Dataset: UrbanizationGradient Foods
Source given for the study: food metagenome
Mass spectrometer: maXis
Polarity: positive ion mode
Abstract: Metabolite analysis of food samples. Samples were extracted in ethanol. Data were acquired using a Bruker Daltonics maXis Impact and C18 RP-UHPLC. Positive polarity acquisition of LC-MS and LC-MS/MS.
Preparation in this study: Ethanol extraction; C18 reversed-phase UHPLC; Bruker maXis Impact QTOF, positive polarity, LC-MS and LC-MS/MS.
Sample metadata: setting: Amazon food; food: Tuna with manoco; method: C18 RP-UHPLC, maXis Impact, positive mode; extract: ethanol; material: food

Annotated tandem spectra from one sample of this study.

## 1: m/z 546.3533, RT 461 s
89.060 | 78
91.053 | 48
104.107 | 266 (C5H14NO+)
121.066 | 100 (C8H9O+)
122.070 | 45
123.042 | 131
123.081 | 82 (C8H11O+)
133.086 | 214
135.082 | 49
137.058 | 97 (C6H10NaO2+)
146.982 | 186 (C2H5NaO4P+)
147.078 | 48
165.092 | 125 (C10H13O2+)
177.112 | 104
179.069 | 53 (C10H11O3+)
184.074 | 999
193.086 | 57 (C11H13O3+)
197.078 | 101 (C8H14NaO4+)
209.077 | 100
209.117 | 75 (C12H17O3+)
237.112 | 82 (C13H17O4+)
247.206 | 211 (C17H27O+)
253.143 | 45 (C14H21O4+)
267.122 | 57
269.145 | 48
271.117 | 51
271.155 | 42
291.233 | 261 (C19H31O2+)
341.156 | 57
341.308 | 75
375.259 | 69
403.230 | 146
487.280 | 645 (C23H45NaO7P+ loss of C3H9N)
488.285 | 211
529.376 | 70
546.353 | 96 (precursor)
Annotation: The ion is C26H54NNaO7P+. Class: Glycerophospholipids. (p = 1.00)

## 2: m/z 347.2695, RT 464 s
81.044 | 55 (C4H5N2+)
95.061 | 324 (C5H7N2+)
107.085 | 32
109.064 | 29
121.078 | 37
123.044 | 34
123.082 | 47
126.068 | 60
133.076 | 195 (C8H9N2+)
135.091 | 44 (C8H11N2+)
139.074 | 90
145.077 | 34
147.055 | 41 (C8H7N2O+)
147.093 | 113 (C9H11N2+)
149.070 | 131 (C8H9N2O+)
151.053 | 60
152.083 | 38
152.115 | 30
161.071 | 500 (C9H9N2O+)
162.076 | 30
167.992 | 31
173.106 | 32
175.088 | 48
179.142 | 79 (C12H19O+)
207.185 | 30
278.285 | 36
293.211 | 32
301.264 | 456 (C20H33N2+ loss of CH2O2)
302.270 | 88
311.247 | 41
319.274 | 32
329.259 | 999 (C21H33N2O+ loss of H2O)
330.260 | 227
331.268 | 42
345.208 | 39
347.269 | 641 (precursor)
Annotation: The ion is C21H35N2O2+. (p = 0.97)

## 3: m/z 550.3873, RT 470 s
86.097 | 29
104.107 | 217 (C5H14NO+)
123.043 | 21
125.001 | 43
137.056 | 24
166.064 | 24
184.073 | 999 (C5H15NO4P+)
185.077 | 46
251.127 | 23
258.111 | 43 (C8H21NO6P+)
367.322 | 27
369.333 | 27
532.375 | 35
534.394 | 47
550.391 | 89 (precursor)
Annotation: Lipid: LPC 20:1 (C28H56NO7P, [M+H]+).

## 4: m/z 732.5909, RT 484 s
71.087 | 27
97.066 | 45
113.059 | 37
123.042 | 89
137.057 | 68
139.072 | 26
165.056 | 28
184.074 | 999 (C5H15NO4P+)
185.077 | 59
193.087 | 36
195.103 | 50
197.081 | 59 (C10H13O4+)
207.101 | 34
209.077 | 50
211.091 | 60
253.106 | 34
255.120 | 39
265.252 | 36
267.120 | 27
283.120 | 46
308.294 | 62 (C20H38NO+)
329.155 | 24
339.290 | 28
341.153 | 27
362.316 | 128
363.323 | 37
367.182 | 24
377.265 | 194
378.272 | 39
385.177 | 43
397.185 | 32
403.189 | 25
419.191 | 29
591.573 | 579 (C39H75O3+)
592.576 | 248
593.580 | 61
Annotation: Formula only (level 4): ion C41H83NO7P+; adduct uncertain.

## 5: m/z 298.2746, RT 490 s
70.066 | 58 (C4H8N+)
71.086 | 37
81.071 | 32
85.102 | 34
88.076 | 999 (C4H10NO+)
89.079 | 48
95.086 | 88 (C7H11+)
109.101 | 45 (C8H13+)
298.274 | 629 (precursor)
Annotation: C18H36NO2+; most likely C18H35NO2 as [M+H]+. No structure assigned. (p = 0.85).
Structure candidates for C18H35NO2 [M+H]+, most likely first: 1-morpholin-4-yltetradecan-1-one, CCCCCCCCCCCCCC(=O)N1CCOCC1: 0.36; something else: 0.64
